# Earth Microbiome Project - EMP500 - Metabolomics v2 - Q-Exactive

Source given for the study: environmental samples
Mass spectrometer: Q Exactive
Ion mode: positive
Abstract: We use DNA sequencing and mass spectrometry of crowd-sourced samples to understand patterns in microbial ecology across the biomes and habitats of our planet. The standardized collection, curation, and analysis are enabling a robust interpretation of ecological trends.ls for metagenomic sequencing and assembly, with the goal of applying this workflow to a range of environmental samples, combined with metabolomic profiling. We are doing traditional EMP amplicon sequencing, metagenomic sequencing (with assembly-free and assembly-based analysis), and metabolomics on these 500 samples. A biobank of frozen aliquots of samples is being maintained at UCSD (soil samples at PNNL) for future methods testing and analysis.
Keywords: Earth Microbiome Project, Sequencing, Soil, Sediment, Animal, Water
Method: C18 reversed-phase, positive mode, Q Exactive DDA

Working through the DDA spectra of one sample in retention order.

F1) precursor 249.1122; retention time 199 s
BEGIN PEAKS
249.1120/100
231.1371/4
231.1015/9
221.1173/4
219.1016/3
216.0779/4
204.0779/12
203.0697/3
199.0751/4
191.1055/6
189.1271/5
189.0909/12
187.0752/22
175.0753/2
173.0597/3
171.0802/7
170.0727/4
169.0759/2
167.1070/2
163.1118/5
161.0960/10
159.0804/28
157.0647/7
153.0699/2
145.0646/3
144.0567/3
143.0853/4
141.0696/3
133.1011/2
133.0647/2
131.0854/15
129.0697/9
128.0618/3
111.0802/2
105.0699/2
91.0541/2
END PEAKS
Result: The ion is C14H17O4+. (p = 1.00).
Fragment ions: 249.1120 precursor; 231.1015 C14H15O3+; 221.1173 C13H17O3+; 219.1016 C13H15O3+; 216.0779 C13H12O3+•; 204.0779 C12H12O3+•; 203.0697 C12H11O3+; 199.0751 C13H11O2+; 189.0909 C12H13O2+; 187.0752 C12H11O2+; 175.0753 C11H11O2+; 173.0597 C11H9O2+; 171.0802 C12H11O+; 170.0727 C12H10O+•; 167.1070 C10H15O2+; 163.1118 C11H15O+; 161.0960 C11H13O+; 159.0804 C11H11O+; 157.0647 C11H9O+; 153.0699 C12H9+; 145.0646 C10H9O+; 144.0567 C10H8O+•; 143.0853 C11H11+; 141.0696 C11H9+; 133.1011 C10H13+; 133.0647 C9H9O+; 131.0854 C10H11+; 129.0697 C10H9+; 111.0802 C7H11O+; 105.0699 C8H9+; 91.0541 C7H7+

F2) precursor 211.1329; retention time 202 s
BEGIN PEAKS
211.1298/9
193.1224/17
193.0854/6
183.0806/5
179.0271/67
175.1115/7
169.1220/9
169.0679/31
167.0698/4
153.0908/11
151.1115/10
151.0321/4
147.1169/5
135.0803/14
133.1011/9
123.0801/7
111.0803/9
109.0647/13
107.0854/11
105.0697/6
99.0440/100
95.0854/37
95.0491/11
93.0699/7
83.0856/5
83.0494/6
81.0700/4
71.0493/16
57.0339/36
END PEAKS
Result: The ion is C12H19O3+. (p = 0.99).
Fragment ions: 193.1224 C12H17O2+; 175.1115 C12H15O+; 169.1220 C10H17O2+; 167.0698 C9H11O3+; 153.0908 C9H13O2+; 151.1115 C10H15O+; 147.1169 C11H15+; 135.0803 C9H11O+; 133.1011 C10H13+; 123.0801 C8H11O+; 111.0803 C7H11O+; 109.0647 C7H9O+; 107.0854 C8H11+; 105.0697 C8H9+; 99.0440 C5H7O2+; 95.0854 C7H11+; 95.0491 C6H7O+; 93.0699 C7H9+; 83.0856 C6H11+; 83.0494 C5H7O+; 81.0700 C6H9+; 71.0493 C4H7O+; 57.0339 C3H5O+

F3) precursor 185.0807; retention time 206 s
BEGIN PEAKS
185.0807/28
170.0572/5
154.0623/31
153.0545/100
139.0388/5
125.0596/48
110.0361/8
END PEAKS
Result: [M+H]+ of 3,4,5-Trimethoxyphenol (C9H12O4); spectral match. COc1cc(O)cc(OC)c1OC. (Benzenoids > Phenols).
Fragment ions: 185.0807 precursor; 154.0623 C8H10O3+•; 153.0545 C8H9O3+; 139.0388 C7H7O3+; 125.0596 C7H9O2+

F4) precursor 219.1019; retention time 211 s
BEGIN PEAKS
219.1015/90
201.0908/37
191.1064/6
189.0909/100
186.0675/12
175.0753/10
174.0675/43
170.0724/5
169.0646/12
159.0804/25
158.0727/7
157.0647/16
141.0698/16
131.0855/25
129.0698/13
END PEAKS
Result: The ion is C13H15O3+. (p = 1.00).
Fragment ions: 219.1015 precursor; 201.0908 C13H13O2+; 191.1064 C12H15O2+; 189.0909 C12H13O2+; 186.0675 C12H10O2+•; 175.0753 C11H11O2+; 174.0675 C11H10O2+•; 169.0646 C12H9O+; 159.0804 C11H11O+; 157.0647 C11H9O+; 141.0698 C11H9+; 131.0855 C10H11+; 129.0698 C10H9+

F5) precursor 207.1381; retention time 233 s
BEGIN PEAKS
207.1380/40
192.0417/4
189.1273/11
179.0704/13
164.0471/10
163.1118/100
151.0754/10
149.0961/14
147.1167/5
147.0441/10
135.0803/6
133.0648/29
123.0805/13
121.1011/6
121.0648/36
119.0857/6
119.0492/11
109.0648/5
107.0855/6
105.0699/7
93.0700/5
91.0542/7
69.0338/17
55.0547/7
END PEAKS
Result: The ion is C13H19O2+. (p = 1.00).
Fragment ions: 207.1380 precursor; 189.1273 C13H17O+; 163.1118 C11H15O+; 151.0754 C9H11O2+; 149.0961 C10H13O+; 147.1167 C11H15+; 135.0803 C9H11O+; 133.0648 C9H9O+; 123.0805 C8H11O+; 121.1011 C9H13+; 121.0648 C8H9O+; 119.0857 C9H11+; 119.0492 C8H7O+; 109.0648 C7H9O+; 107.0855 C8H11+; 105.0699 C8H9+; 93.0700 C7H9+; 91.0542 C7H7+; 69.0338 C4H5O+; 55.0547 C4H7+

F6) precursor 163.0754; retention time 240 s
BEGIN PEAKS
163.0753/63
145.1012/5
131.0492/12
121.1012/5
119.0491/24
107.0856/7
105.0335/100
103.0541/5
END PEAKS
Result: The ion is C10H11O2+. (p = 1.00).
Fragment ions: 163.0753 precursor; 131.0492 C9H7O+; 119.0491 C8H7O+; 107.0856 C8H11+; 105.0335 C7H5O+; 103.0541 C8H7+

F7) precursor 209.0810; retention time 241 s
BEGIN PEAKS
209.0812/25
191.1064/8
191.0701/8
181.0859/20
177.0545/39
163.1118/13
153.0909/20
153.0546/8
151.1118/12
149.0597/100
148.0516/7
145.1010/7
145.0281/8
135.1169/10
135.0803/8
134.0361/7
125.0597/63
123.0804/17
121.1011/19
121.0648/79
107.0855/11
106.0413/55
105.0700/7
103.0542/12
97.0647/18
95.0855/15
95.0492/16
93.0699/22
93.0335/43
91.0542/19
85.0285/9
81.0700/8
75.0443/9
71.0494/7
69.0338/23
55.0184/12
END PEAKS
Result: The ion is C11H13O4+. (p = 1.00).
Fragment ions: 209.0812 precursor; 191.0701 C11H11O3+; 181.0859 C10H13O3+; 177.0545 C10H9O3+; 153.0909 C9H13O2+; 153.0546 C8H9O3+; 149.0597 C9H9O2+; 145.0281 C9H5O2+; 135.0803 C9H11O+; 125.0597 C7H9O2+; 123.0804 C8H11O+; 121.1011 C9H13+; 121.0648 C8H9O+; 107.0855 C8H11+; 106.0413 C7H6O+•; 105.0700 C8H9+; 103.0542 C8H7+; 97.0647 C6H9O+; 95.0855 C7H11+; 95.0492 C6H7O+; 93.0699 C7H9+; 93.0335 C6H5O+; 91.0542 C7H7+; 85.0285 C4H5O2+; 81.0700 C6H9+; 75.0443 C3H7O2+; 71.0494 C4H7O+; 69.0338 C4H5O+; 55.0184 C3H3O+

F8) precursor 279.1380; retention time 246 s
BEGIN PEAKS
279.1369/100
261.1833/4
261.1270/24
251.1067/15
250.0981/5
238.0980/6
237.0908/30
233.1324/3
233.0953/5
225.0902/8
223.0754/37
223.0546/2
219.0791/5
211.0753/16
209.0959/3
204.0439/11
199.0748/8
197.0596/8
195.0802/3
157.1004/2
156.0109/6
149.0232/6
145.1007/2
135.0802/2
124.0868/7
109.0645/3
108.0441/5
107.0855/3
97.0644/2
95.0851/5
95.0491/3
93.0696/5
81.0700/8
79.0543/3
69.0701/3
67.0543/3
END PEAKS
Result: The ion is C19H19O2+. (p = 1.00).
Fragment ions: 279.1369 precursor; 261.1270 C19H17O+; 251.1067 C17H15O2+; 250.0981 C17H14O2+•; 238.0980 C16H14O2+•; 237.0908 C16H13O2+; 233.1324 C18H17+; 233.0953 C17H13O+; 225.0902 C15H13O2+; 223.0754 C15H11O2+; 211.0753 C14H11O2+; 209.0959 C15H13O+; 199.0748 C13H11O2+; 197.0596 C13H9O2+; 195.0802 C14H11O+; 157.1004 C12H13+; 145.1007 C11H13+; 135.0802 C9H11O+; 109.0645 C7H9O+; 107.0855 C8H11+; 97.0644 C6H9O+; 95.0851 C7H11+; 95.0491 C6H7O+; 93.0696 C7H9+; 81.0700 C6H9+; 79.0543 C6H7+; 69.0701 C5H9+; 67.0543 C5H7+

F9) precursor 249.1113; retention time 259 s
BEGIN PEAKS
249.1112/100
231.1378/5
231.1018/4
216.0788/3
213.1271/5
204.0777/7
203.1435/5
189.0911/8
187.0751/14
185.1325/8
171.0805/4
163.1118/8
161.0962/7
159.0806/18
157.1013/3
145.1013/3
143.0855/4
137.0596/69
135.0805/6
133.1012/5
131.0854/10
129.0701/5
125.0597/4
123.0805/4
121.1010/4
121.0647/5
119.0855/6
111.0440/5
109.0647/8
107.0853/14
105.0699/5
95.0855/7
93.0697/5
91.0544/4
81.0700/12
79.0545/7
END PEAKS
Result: The ion is C14H17O4+. Possibly formed in the source. (p = 0.93).
Fragment ions: 249.1112 precursor; 231.1018 C14H15O3+; 204.0777 C12H12O3+•; 189.0911 C12H13O2+; 187.0751 C12H11O2+; 171.0805 C12H11O+; 163.1118 C11H15O+; 161.0962 C11H13O+; 159.0806 C11H11O+; 157.1013 C12H13+; 145.1013 C11H13+; 143.0855 C11H11+; 137.0596 C8H9O2+; 135.0805 C9H11O+; 133.1012 C10H13+; 131.0854 C10H11+; 129.0701 C10H9+; 125.0597 C7H9O2+; 123.0805 C8H11O+; 121.1010 C9H13+; 121.0647 C8H9O+; 119.0855 C9H11+; 111.0440 C6H7O2+; 109.0647 C7H9O+; 107.0853 C8H11+; 105.0699 C8H9+; 95.0855 C7H11+; 93.0697 C7H9+; 91.0544 C7H7+; 81.0700 C6H9+; 79.0545 C6H7+

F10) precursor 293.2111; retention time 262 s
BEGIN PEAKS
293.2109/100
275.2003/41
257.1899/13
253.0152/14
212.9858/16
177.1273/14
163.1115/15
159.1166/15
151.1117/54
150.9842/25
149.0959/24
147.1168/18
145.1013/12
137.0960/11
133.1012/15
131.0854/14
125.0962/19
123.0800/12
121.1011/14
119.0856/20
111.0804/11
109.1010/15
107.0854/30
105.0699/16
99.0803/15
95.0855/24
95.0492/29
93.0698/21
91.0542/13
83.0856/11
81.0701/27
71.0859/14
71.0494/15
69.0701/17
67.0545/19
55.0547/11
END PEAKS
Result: The ion is C18H29O3+. Class: Fatty Acyls. (p = 1.00).
Fragment ions: 293.2109 precursor; 275.2003 C18H27O2+; 257.1899 C18H25O+; 177.1273 C12H17O+; 163.1115 C11H15O+; 159.1166 C12H15+; 151.1117 C10H15O+; 149.0959 C10H13O+; 147.1168 C11H15+; 145.1013 C11H13+; 137.0960 C9H13O+; 133.1012 C10H13+; 131.0854 C10H11+; 125.0962 C8H13O+; 123.0800 C8H11O+; 121.1011 C9H13+; 119.0856 C9H11+; 111.0804 C7H11O+; 109.1010 C8H13+; 107.0854 C8H11+; 105.0699 C8H9+; 99.0803 C6H11O+; 95.0855 C7H11+; 95.0492 C6H7O+; 93.0698 C7H9+; 91.0542 C7H7+; 83.0856 C6H11+; 81.0701 C6H9+; 71.0859 C5H11+; 71.0494 C4H7O+; 69.0701 C5H9+; 67.0545 C5H7+; 55.0547 C4H7+

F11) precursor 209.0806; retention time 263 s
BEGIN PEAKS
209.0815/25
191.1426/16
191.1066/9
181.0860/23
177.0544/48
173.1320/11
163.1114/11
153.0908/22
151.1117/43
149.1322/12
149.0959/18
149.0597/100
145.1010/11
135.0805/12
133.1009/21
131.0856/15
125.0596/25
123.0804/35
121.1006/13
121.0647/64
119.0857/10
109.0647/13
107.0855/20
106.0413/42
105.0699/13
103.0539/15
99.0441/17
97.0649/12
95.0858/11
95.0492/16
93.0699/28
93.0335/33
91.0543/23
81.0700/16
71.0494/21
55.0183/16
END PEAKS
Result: The ion is C11H13O4+. (p = 1.00).
Fragment ions: 209.0815 precursor; 181.0860 C10H13O3+; 177.0544 C10H9O3+; 153.0908 C9H13O2+; 149.0597 C9H9O2+; 135.0805 C9H11O+; 131.0856 C10H11+; 125.0596 C7H9O2+; 123.0804 C8H11O+; 121.1006 C9H13+; 121.0647 C8H9O+; 119.0857 C9H11+; 109.0647 C7H9O+; 107.0855 C8H11+; 106.0413 C7H6O+•; 105.0699 C8H9+; 103.0539 C8H7+; 99.0441 C5H7O2+; 97.0649 C6H9O+; 95.0858 C7H11+; 95.0492 C6H7O+; 93.0699 C7H9+; 93.0335 C6H5O+; 91.0543 C7H7+; 81.0700 C6H9+; 71.0494 C4H7O+; 55.0183 C3H3O+

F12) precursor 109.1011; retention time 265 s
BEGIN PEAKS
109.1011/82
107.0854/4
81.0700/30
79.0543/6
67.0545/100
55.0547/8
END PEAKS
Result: The ion is C8H13+. (p = 1.00).
Fragment ions: 109.1011 precursor; 81.0700 C6H9+; 79.0543 C6H7+; 67.0545 C5H7+; 55.0547 C4H7+

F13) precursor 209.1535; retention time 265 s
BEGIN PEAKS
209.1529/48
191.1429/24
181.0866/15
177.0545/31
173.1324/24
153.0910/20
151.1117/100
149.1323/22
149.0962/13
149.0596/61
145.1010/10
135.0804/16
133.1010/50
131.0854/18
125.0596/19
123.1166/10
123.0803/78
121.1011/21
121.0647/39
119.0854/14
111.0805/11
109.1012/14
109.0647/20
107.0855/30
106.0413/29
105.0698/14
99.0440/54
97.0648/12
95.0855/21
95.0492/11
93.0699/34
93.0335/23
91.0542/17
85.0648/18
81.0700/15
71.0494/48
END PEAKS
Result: The ion is C13H21O2+. (p = 1.00).
Fragment ions: 209.1529 precursor; 191.1429 C13H19O+; 173.1324 C13H17+; 153.0910 C9H13O2+; 151.1117 C10H15O+; 149.1323 C11H17+; 149.0962 C10H13O+; 145.1010 C11H13+; 135.0804 C9H11O+; 133.1010 C10H13+; 131.0854 C10H11+; 125.0596 C7H9O2+; 123.1166 C9H15+; 123.0803 C8H11O+; 121.1011 C9H13+; 121.0647 C8H9O+; 119.0854 C9H11+; 111.0805 C7H11O+; 109.1012 C8H13+; 109.0647 C7H9O+; 107.0855 C8H11+; 106.0413 C7H6O+•; 105.0698 C8H9+; 99.0440 C5H7O2+; 97.0648 C6H9O+; 95.0855 C7H11+; 95.0492 C6H7O+; 93.0699 C7H9+; 93.0335 C6H5O+; 91.0542 C7H7+; 85.0648 C5H9O+; 81.0700 C6H9+; 71.0494 C4H7O+

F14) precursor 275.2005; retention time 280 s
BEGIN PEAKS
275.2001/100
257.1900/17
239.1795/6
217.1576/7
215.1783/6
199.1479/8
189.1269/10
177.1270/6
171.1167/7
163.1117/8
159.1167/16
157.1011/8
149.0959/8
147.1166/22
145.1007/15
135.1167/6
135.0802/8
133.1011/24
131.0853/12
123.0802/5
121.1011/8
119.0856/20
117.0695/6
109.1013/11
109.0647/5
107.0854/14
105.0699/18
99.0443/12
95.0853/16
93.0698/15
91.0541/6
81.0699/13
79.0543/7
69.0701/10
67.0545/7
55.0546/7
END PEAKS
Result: The ion is C18H27O2+. Class: Fatty Acyls. (p = 1.00).
Fragment ions: 275.2001 precursor; 257.1900 C18H25O+; 239.1795 C18H23+; 217.1576 C15H21O+; 215.1783 C16H23+; 199.1479 C15H19+; 189.1269 C13H17O+; 177.1270 C12H17O+; 171.1167 C13H15+; 163.1117 C11H15O+; 159.1167 C12H15+; 157.1011 C12H13+; 149.0959 C10H13O+; 147.1166 C11H15+; 145.1007 C11H13+; 135.1167 C10H15+; 135.0802 C9H11O+; 133.1011 C10H13+; 131.0853 C10H11+; 123.0802 C8H11O+; 121.1011 C9H13+; 119.0856 C9H11+; 117.0695 C9H9+; 109.1013 C8H13+; 109.0647 C7H9O+; 107.0854 C8H11+; 105.0699 C8H9+; 99.0443 C5H7O2+; 95.0853 C7H11+; 93.0698 C7H9+; 91.0541 C7H7+; 81.0699 C6H9+; 79.0543 C6H7+; 69.0701 C5H9+; 67.0545 C5H7+; 55.0546 C4H7+

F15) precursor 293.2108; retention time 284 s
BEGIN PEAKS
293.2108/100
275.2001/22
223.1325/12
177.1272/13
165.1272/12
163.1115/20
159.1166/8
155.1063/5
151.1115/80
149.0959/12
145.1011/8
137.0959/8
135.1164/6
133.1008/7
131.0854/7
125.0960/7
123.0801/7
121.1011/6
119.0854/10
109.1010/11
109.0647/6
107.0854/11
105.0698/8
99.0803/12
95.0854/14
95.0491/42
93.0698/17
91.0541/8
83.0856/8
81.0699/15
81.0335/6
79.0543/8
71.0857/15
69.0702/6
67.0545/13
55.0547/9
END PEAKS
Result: The ion is C18H29O3+. (p = 1.00).
Fragment ions: 293.2108 precursor; 275.2001 C18H27O2+; 223.1325 C13H19O3+; 177.1272 C12H17O+; 165.1272 C11H17O+; 163.1115 C11H15O+; 159.1166 C12H15+; 155.1063 C9H15O2+; 151.1115 C10H15O+; 149.0959 C10H13O+; 145.1011 C11H13+; 137.0959 C9H13O+; 135.1164 C10H15+; 133.1008 C10H13+; 131.0854 C10H11+; 125.0960 C8H13O+; 123.0801 C8H11O+; 121.1011 C9H13+; 119.0854 C9H11+; 109.1010 C8H13+; 109.0647 C7H9O+; 107.0854 C8H11+; 105.0698 C8H9+; 99.0803 C6H11O+; 95.0854 C7H11+; 95.0491 C6H7O+; 93.0698 C7H9+; 91.0541 C7H7+; 83.0856 C6H11+; 81.0699 C6H9+; 81.0335 C5H5O+; 79.0543 C6H7+; 71.0857 C5H11+; 69.0702 C5H9+; 67.0545 C5H7+; 55.0547 C4H7+

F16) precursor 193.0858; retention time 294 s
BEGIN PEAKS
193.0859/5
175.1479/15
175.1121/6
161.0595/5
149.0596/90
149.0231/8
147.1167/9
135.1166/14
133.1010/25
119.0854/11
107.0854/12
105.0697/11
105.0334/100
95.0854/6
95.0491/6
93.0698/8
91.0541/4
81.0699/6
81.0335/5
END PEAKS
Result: The ion is C11H13O3+. (p = 0.99).
Fragment ions: 193.0859 precursor; 161.0595 C10H9O2+; 149.0596 C9H9O2+; 149.0231 C8H5O3+; 119.0854 C9H11+; 107.0854 C8H11+; 105.0697 C8H9+; 105.0334 C7H5O+; 95.0854 C7H11+; 95.0491 C6H7O+; 93.0698 C7H9+; 91.0541 C7H7+; 81.0699 C6H9+; 81.0335 C5H5O+

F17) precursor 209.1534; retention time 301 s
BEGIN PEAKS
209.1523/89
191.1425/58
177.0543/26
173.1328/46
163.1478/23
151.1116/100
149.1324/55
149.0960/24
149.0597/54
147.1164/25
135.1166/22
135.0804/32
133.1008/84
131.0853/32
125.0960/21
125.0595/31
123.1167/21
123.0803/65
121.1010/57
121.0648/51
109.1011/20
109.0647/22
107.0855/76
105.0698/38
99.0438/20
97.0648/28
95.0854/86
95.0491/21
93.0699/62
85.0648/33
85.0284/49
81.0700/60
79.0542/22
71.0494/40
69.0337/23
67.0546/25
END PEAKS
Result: The ion is C13H21O2+. (p = 1.00).
Fragment ions: 209.1523 precursor; 191.1425 C13H19O+; 173.1328 C13H17+; 163.1478 C12H19+; 151.1116 C10H15O+; 149.1324 C11H17+; 149.0960 C10H13O+; 147.1164 C11H15+; 135.1166 C10H15+; 135.0804 C9H11O+; 133.1008 C10H13+; 131.0853 C10H11+; 125.0960 C8H13O+; 125.0595 C7H9O2+; 123.1167 C9H15+; 123.0803 C8H11O+; 121.1010 C9H13+; 121.0648 C8H9O+; 109.1011 C8H13+; 109.0647 C7H9O+; 107.0855 C8H11+; 105.0698 C8H9+; 99.0438 C5H7O2+; 97.0648 C6H9O+; 95.0854 C7H11+; 95.0491 C6H7O+; 93.0699 C7H9+; 85.0648 C5H9O+; 85.0284 C4H5O2+; 81.0700 C6H9+; 79.0542 C6H7+; 71.0494 C4H7O+; 69.0337 C4H5O+; 67.0546 C5H7+

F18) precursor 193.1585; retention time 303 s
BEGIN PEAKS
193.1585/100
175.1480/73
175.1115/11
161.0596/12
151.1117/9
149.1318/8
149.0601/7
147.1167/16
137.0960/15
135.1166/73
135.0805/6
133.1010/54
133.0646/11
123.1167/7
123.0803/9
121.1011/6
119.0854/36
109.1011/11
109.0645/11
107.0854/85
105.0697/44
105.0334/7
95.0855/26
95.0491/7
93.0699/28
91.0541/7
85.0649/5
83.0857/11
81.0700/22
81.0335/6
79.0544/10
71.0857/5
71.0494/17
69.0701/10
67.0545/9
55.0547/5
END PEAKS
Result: The ion is C13H21O+. (p = 1.00).
Fragment ions: 193.1585 precursor; 175.1480 C13H19+; 151.1117 C10H15O+; 149.1318 C11H17+; 147.1167 C11H15+; 137.0960 C9H13O+; 135.1166 C10H15+; 135.0805 C9H11O+; 133.1010 C10H13+; 123.1167 C9H15+; 123.0803 C8H11O+; 121.1011 C9H13+; 119.0854 C9H11+; 109.1011 C8H13+; 109.0645 C7H9O+; 107.0854 C8H11+; 105.0697 C8H9+; 95.0855 C7H11+; 95.0491 C6H7O+; 93.0699 C7H9+; 91.0541 C7H7+; 85.0649 C5H9O+; 83.0857 C6H11+; 81.0700 C6H9+; 81.0335 C5H5O+; 79.0544 C6H7+; 71.0857 C5H11+; 71.0494 C4H7O+; 69.0701 C5H9+; 67.0545 C5H7+; 55.0547 C4H7+
